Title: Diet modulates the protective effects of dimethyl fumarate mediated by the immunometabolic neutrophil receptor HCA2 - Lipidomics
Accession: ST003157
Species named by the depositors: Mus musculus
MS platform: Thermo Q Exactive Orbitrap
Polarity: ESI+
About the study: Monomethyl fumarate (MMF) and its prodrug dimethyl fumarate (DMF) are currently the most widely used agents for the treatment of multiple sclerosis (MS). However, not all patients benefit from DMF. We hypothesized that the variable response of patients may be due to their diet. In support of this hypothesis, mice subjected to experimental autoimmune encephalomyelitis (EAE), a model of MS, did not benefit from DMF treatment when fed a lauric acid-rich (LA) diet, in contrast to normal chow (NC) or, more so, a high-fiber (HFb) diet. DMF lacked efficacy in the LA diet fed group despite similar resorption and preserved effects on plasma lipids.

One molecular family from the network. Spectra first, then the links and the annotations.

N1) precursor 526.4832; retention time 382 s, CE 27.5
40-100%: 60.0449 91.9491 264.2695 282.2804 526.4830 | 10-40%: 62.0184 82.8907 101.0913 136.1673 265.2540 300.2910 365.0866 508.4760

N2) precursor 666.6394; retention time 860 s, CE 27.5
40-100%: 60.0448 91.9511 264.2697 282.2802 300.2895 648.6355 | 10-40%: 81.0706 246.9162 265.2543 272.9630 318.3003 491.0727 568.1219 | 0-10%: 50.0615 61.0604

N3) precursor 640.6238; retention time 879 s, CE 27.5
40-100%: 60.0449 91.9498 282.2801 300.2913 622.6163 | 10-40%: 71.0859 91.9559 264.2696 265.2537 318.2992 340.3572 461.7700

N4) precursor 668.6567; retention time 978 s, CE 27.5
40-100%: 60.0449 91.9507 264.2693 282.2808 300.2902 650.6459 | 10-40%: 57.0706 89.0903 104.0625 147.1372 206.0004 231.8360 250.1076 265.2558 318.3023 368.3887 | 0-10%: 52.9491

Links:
N3 to N4: +28.0329, +C2H4
N3 to N2: +26.0155, +C2H2
N1 to N3: +114.1407, +C8H18

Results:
N4: Likely formula C42H85NO4 ([M+H]+, ion C42H86NO4+). Class: Sphingolipids.
N3: Likely formula C40H81NO4 ([M+H]+, ion C40H82NO4+). Class: Sphingolipids.
N2: Composition C42H84NO4+; not identified further. Class: Sphingolipids.
N1: Main product ions: 508.4760 C32H62NO3+, 282.2804 C18H36NO+, 264.2695 C18H34N+, 60.0449 C2H6NO+. Likely formula C32H65NO5 ([M+H-H2O]+, ion C32H64NO4+). Class: Sphingolipids. Estimated probability 0.92.
